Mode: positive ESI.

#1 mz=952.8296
91.0537 (236, C7H7+), 95.0850 (559, C7H11+), 97.1007 (238, C7H13+), 105.0694 (243, C8H9+), 107.0851 (236, C8H11+), 109.1007 (414, C8H13+), 119.0851 (296, C9H11+), 121.1008 (460, C9H13+), 123.1164 (223, C9H15+), 133.1008 (314, C10H13+), 135.1165 (343, C10H15+), 203.1789 (462, C15H23+), 269.2254 (224, C20H29+), 339.2883 (336, C21H39O3+), 367.3199 (284, C23H43O3+), 631.5641 (999, C41H75O4+), 653.5488 (391, C43H73O4+), 657.5787 (285, C43H77O4+)
Best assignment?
[M+NH4]+ of TG 58:6, C61H106O6 (rule-based lipid annotation). Only the total of carbons and double bonds is known. Eluted at 1696 s.

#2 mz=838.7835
523.5570 (37), 537.5568 (123, C36H73O2+), 551.5740 (999, C37H75O2+), 552.5344 (14), 565.5605 (526), 579.5914 (383), 593.7000 (22), 820.8354 (31)
What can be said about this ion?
Composition C52H104NO6+; not identified further. Eluted at 1701 s.

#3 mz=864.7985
95.0849 (244, C7H11+), 97.1006 (142, C7H13+), 109.1008 (200, C8H13+), 111.1164 (76, C8H15+), 121.1010 (65, C9H13+), 123.1164 (114, C9H15+), 137.1322 (67, C10H17+), 239.2365 (63, C16H31O+), 265.2518 (90, C18H33O+), 549.4889 (81), 551.5026 (171, C35H67O4+), 563.5020 (357, C36H67O4+), 565.5172 (735, C36H69O4+), 577.5173 (999, C37H69O4+), 579.5331 (272, C37H71O4+), 591.5336 (925, C38H71O4+), 593.5483 (206, C38H73O4+), 605.5479 (260, C39H73O4+)
Best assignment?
[M+NH4]+ of TG 51:1, C54H102O6 (rule-based lipid annotation). Eluted at 1719 s.

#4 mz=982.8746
95.0849 (175, C7H11+), 97.1006 (60, C7H13+), 107.0850 (44, C8H11+), 109.1007 (128, C8H13+), 121.1007 (70, C9H13+), 123.1164 (105, C9H15+), 133.1007 (48, C10H13+), 135.1164 (62, C10H15+), 137.1321 (49, C10H17+), 149.1319 (51, C11H17+), 161.1320 (45, C12H17+), 175.1476 (42, C13H19+), 245.2257 (64, C18H29+), 263.2362 (178, C18H31O+), 337.2726 (46, C21H37O3+), 349.3454 (140, C24H45O+), 599.5016 (547, C39H67O4+), 685.6103 (999, C45H81O4+)
Annotation?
[M+NH4]+ of TG 60:5, C63H112O6 (rule-based lipid annotation). Sum composition; the individual chains are not resolved. Eluted at 1740 s.

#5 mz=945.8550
604.7010 (174), 617.5742 (213, C40H75NO3+•), 618.5191 (346, C39H70O5+•), 620.7574 (118), 631.5934 (273), 632.7157 (655), 645.7109 (316), 646.7378 (575), 647.7503 (172), 648.6735 (238), 659.8180 (115), 660.7215 (336), 674.6926 (203), 887.6687 (130), 911.0271 (134), 927.2399 (159), 927.9152 (847), 928.8562 (999, C59H112N2O5+•)
Best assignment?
Composition C59H113N2O6+; not identified further. Another ion of the same compound would help confirm this. Eluted at 1741 s.

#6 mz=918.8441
95.0849 (200, C7H11+), 97.1006 (132, C7H13+), 109.1007 (165, C8H13+), 111.1163 (81, C8H15+), 121.1007 (78, C9H13+), 123.1164 (105, C9H15+), 135.1165 (97, C10H15+), 265.2518 (150, C18H33O+), 293.2831 (80, C20H37O+), 591.5336 (538, C38H71O4+), 603.5325 (282, C39H71O4+), 605.5486 (260, C39H73O4+), 617.5493 (74, C40H73O4+), 619.5645 (999, C40H75O4+), 631.5636 (562, C41H75O4+), 633.5797 (89, C41H77O4+), 647.5960 (93, C42H79O4+), 659.5958 (84, C43H79O4+)
Identity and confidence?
Lipid: TG 55:2 (C58H108O6, [M+NH4]+). Eluted at 1747 s.

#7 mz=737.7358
95.0851 (102, C7H11+), 97.1004 (87, C7H13+), 99.1161 (33), 109.1006 (59, C8H13+), 111.1164 (72, C8H15+), 113.1327 (28), 123.1165 (63, C9H15+), 125.1318 (36), 137.1328 (25), 225.2220 (29), 243.2319 (32), 283.2605 (56), 299.2573 (324, C18H35O3+), 341.1005 (54), 370.4080 (29), 499.5365 (33), 509.4913 (999, C33H65O3+), 657.7285 (24)
Best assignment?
Composition C48H97O4+; not identified further. Eluted at 1758 s.

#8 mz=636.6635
324.3619 (7, C22H46N+), 328.3204 (115, C20H42NO2+), 352.3936 (6, C24H50N+), 356.3509 (5, C22H46NO2+), 384.3831 (112, C24H50NO2+), 618.6886 (5), 636.6628 (999, precursor)
Which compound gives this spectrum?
Ion formula probably C42H86NO2+. Eluted at 1769 s.

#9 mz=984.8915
95.0850 (385, C7H11+), 97.1006 (183, C7H13+), 109.1007 (270, C8H13+), 111.1165 (111, C8H15+), 121.1008 (191, C9H13+), 123.1165 (184, C9H15+), 135.1165 (177, C10H15+), 149.1321 (118, C11H17+), 263.2364 (157, C18H31O+), 265.2517 (179, C18H33O+), 349.3456 (246, C24H45O+), 384.3251 (144, C26H42NO+), 601.5174 (957, C39H69O4+), 629.5483 (178, C41H73O4+), 657.5798 (268, C43H77O4+), 659.5958 (110, C43H79O4+), 685.6106 (874, C45H81O4+), 687.6265 (999, C45H83O4+)
Annotation?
Lipid: TG 60:4 (C63H114O6, [M+NH4]+). Eluted at 1775 s.

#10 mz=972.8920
95.0850 (329, C7H11+), 97.1006 (151, C7H13+), 109.1008 (256, C8H13+), 111.1164 (108, C8H15+), 121.1009 (168, C9H13+), 123.1164 (175, C9H15+), 135.1165 (172, C10H15+), 137.1322 (90, C10H17+), 149.1321 (115, C11H17+), 263.2363 (141, C18H31O+), 265.2519 (174, C18H33O+), 601.5176 (846, C39H69O4+), 603.5321 (82, C39H71O4+), 645.5803 (250, C42H77O4+), 659.5959 (264, C43H79O4+), 673.6108 (999, C44H81O4+), 675.6265 (992, C44H83O4+), 687.6268 (107, C45H83O4+)
Which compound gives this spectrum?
[M+NH4]+ of TG 59:3, C62H114O6 (rule-based lipid annotation). Eluted at 1809 s.

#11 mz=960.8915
95.0850 (237, C7H11+), 97.1007 (153, C7H13+), 109.1008 (227, C8H13+), 121.1008 (104, C9H13+), 123.1165 (123, C9H15+), 135.1165 (95, C10H15+), 265.2518 (175, C18H33O+), 349.3456 (130, C24H45O+), 577.5175 (623, C37H69O4+), 603.5334 (144, C39H71O4+), 605.5490 (154, C39H73O4+), 631.5639 (118, C41H75O4+), 633.5801 (271, C41H77O4+), 647.5960 (138, C42H79O4+), 659.5957 (131, C43H79O4+), 661.6119 (999, C43H81O4+), 687.6268 (648, C45H83O4+), 689.6423 (114, C45H85O4+)
What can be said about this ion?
triacylglycerol; TG 58:2; C61H114O6; [M+NH4]+. Eluted at 1820 s.

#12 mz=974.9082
95.0850 (253, C7H11+), 97.1007 (145, C7H13+), 109.1008 (187, C8H13+), 111.1164 (92, C8H15+), 121.1008 (94, C9H13+), 123.1165 (122, C9H15+), 135.1165 (103, C10H15+), 265.2517 (170, C18H33O+), 591.5334 (112, C38H71O4+), 603.5330 (355, C39H71O4+), 617.5485 (148, C40H73O4+), 631.5636 (126, C41H75O4+), 647.5955 (221, C42H79O4+), 661.6115 (264, C43H81O4+), 675.6263 (999, C44H83O4+), 687.6252 (139, C45H83O4+), 689.6415 (148, C45H85O4+), 701.6424 (150, C46H85O4+)
What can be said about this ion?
Level 3: TG 59:2 | C62H116O6 | [M+NH4]+. Eluted at 1848 s.

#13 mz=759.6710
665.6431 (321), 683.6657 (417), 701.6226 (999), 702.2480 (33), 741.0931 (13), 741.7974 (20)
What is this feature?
Unassigned. Eluted at 1874 s.

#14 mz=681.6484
100.1116 (128, C6H14N+), 364.3567 (205, C24H46NO+), 381.3831 (809, C24H49N2O+), 384.3257 (19), 627.6179 (18), 645.6277 (999, C42H81N2O2+ loss of 2 H2O), 681.6401 (15, precursor)
Identity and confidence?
Composition C42H85N2O4+; not identified further. Eluted at 1943 s.

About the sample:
Source given for the study: soil microbial community
MS platform: LTQ Orbitrap Velos Pro
Treatment: dry soil, no rewetting
Material: arid grassland soil
Time: 0 min after wet-up
Method: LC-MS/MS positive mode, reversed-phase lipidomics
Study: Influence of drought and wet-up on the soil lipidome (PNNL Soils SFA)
